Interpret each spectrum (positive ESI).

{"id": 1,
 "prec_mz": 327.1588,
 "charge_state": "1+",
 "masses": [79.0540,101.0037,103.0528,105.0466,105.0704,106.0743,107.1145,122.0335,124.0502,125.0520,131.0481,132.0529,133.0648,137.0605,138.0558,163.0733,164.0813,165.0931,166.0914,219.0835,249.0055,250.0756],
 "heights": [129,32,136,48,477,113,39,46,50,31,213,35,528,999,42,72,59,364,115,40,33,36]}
Composition C20H23O4+; not identified further. tR 184 s.
Peak formulas, by exact mass: m/z 79.0540 C6H7+; m/z 103.0528 C8H7+; m/z 105.0704 C8H9+; m/z 131.0481 C9H7O+ loss of C11H16O3; m/z 133.0648 C9H9O+ loss of C11H14O3; m/z 137.0605 C8H9O2+ loss of C12H14O2

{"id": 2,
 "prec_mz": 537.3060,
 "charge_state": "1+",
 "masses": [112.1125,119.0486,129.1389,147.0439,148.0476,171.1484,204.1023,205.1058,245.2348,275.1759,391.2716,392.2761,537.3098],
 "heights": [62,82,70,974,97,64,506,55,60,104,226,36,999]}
Likely formula C30H40N4O5 ([M+H]+, ion C30H41N4O5+). tR 130 s.
Peak formulas, by exact mass: m/z 112.1125 C7H14N+; m/z 119.0486 C8H7O+; m/z 129.1389 C7H17N2+; m/z 147.0439 C9H7O2+; m/z 171.1484 C9H19N2O+; m/z 204.1023 C12H14NO2+; m/z 245.2348 C12H29N4O+; m/z 275.1759 C16H23N2O2+; m/z 537.3098 C30H41N4O5+ (precursor)

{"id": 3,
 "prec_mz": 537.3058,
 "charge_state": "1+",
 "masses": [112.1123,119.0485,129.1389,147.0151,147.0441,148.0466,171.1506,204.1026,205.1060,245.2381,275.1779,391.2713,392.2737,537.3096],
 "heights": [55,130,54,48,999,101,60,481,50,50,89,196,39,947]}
Likely formula C30H40N4O5 ([M+H]+, ion C30H41N4O5+). tR 132 s.
Peak formulas, by exact mass: m/z 112.1123 C7H14N+; m/z 119.0485 C8H7O+; m/z 129.1389 C7H17N2+; m/z 147.0441 C9H7O2+; m/z 171.1506 C9H19N2O+; m/z 204.1026 C12H14NO2+; m/z 537.3096 C30H41N4O5+ (precursor)

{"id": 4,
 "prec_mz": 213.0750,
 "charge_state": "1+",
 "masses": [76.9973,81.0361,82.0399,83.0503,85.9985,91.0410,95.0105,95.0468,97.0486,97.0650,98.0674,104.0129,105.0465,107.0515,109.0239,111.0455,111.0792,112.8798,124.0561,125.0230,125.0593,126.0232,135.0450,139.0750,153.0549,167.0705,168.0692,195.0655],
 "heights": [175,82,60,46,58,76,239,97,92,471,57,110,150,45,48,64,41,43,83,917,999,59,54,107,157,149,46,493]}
Likely formula C10H12O5 ([M+H]+, ion C10H13O5+). Likely class: Pyrans. tR 128 s.
Peak formulas, by exact mass: m/z 83.0503 C5H7O+ loss of C5H6O4; m/z 97.0650 C6H9O+ loss of C4H4O4; m/z 111.0455 C6H7O2+ loss of C4H6O3; m/z 111.0792 C7H11O+ loss of C3H2O4; m/z 125.0230 C6H5O3+ loss of C4H8O2; m/z 125.0593 C7H9O2+ loss of C3H4O3; m/z 135.0450 C8H7O2+ loss of C2H6O3; m/z 139.0750 C8H11O2+ loss of C2H2O3; m/z 153.0549 C8H9O3+ loss of C2H4O2; m/z 167.0705 C9H11O3+ loss of CH2O2; m/z 195.0655 C10H11O4+ loss of H2O
Structure candidates for C10H12O5 [M+H]+, most likely first: 3-(4-methoxy-6-oxopyran-2-yl)butanoic acid, COc1cc(C(C)CC(=O)O)oc(=O)c1: 32%; 3-(4-hydroxy-6-oxopyran-2-yl)pentanoic acid, CCC(CC(=O)O)c1cc(O)cc(=O)o1: 5%; 3-(5-methoxycarbonylfuran-2-yl)butanoic acid, COC(=O)c1ccc(C(C)CC(=O)O)o1: 5%; not listed: 58%

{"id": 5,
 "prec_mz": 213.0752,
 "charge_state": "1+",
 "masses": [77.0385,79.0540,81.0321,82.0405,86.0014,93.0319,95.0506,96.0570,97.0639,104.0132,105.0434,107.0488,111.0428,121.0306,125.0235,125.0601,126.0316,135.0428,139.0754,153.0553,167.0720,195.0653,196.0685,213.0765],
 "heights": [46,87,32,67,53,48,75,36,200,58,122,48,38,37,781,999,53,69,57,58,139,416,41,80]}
Likely formula C10H12O5 ([M+H]+, ion C10H13O5+). Likely class: Pyrans. tR 126 s.
Peak formulas, by exact mass: m/z 77.0385 C6H5+ loss of C4H8O5; m/z 79.0540 C6H7+ loss of C4H6O5; m/z 93.0319 C6H5O+ loss of C4H8O4; m/z 95.0506 C6H7O+ loss of C4H6O4; m/z 97.0639 C6H9O+ loss of C4H4O4; m/z 107.0488 C7H7O+ loss of C3H6O4; m/z 125.0235 C6H5O3+ loss of C4H8O2; m/z 125.0601 C7H9O2+ loss of C3H4O3; m/z 135.0428 C8H7O2+ loss of C2H6O3; m/z 139.0754 C8H11O2+ loss of C2H2O3; m/z 153.0553 C8H9O3+ loss of C2H4O2; m/z 167.0720 C9H11O3+ loss of CH2O2; m/z 195.0653 C10H11O4+ loss of H2O; m/z 213.0765 C10H13O5+ (precursor)
Structure candidates for C10H12O5 [M+H]+, most likely first: 3-(4-methoxy-6-oxopyran-2-yl)butanoic acid, COc1cc(C(C)CC(=O)O)oc(=O)c1: 33%; 3-(4-hydroxy-6-oxopyran-2-yl)pentanoic acid, CCC(CC(=O)O)c1cc(O)cc(=O)o1: 5%; 3-(5-methoxycarbonylfuran-2-yl)butanoic acid, COC(=O)c1ccc(C(C)CC(=O)O)o1: 5%; not listed: 57%

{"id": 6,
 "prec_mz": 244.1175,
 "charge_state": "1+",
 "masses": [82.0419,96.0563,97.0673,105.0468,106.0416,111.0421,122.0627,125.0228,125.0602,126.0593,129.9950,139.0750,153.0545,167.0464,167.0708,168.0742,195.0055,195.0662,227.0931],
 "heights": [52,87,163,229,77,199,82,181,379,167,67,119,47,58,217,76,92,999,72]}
Composition C11H18NO5+; not identified further. tR 152 s.
Peak formulas, by exact mass: m/z 125.0228 C6H5O3+ loss of C5H13NO2; m/z 125.0602 C7H9O2+ loss of C4H9NO3; m/z 139.0750 C8H11O2+ loss of C3H7NO3; m/z 153.0545 C8H9O3+ loss of C3H9NO2; m/z 167.0708 C9H11O3+ loss of C2H7NO2; m/z 195.0662 C10H11O4+ loss of CH7NO; m/z 227.0931 C11H15O5+ loss of NH3

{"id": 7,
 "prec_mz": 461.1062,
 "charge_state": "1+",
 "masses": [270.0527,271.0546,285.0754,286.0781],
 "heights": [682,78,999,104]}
Likely formula C22H20O11 ([M+H]+, ion C22H21O11+). tR 158 s.
Peak formulas, by exact mass: m/z 285.0754 C16H13O5+ loss of C6H8O6

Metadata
Mass spectrometer: Maxis II HD Bruker q-TOF
Preparation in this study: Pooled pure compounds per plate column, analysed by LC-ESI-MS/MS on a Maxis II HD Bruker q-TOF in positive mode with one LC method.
Study design: A spectral library of natural product standards from the NIH NGC collection, analysed by untargeted LC-MS/MS in positive ionization mode. Each run is a pooled well of pure compounds from a 96-well plate, so there are no experimental groups to compare.
This injection: run type: standard; material: pyridine-3-carboxylic acid
Dataset: NIH NGC Natural Products 2406 Standards analyzed by untargeted LC-MS/MS in positive ionization mode - part 1
MassIVE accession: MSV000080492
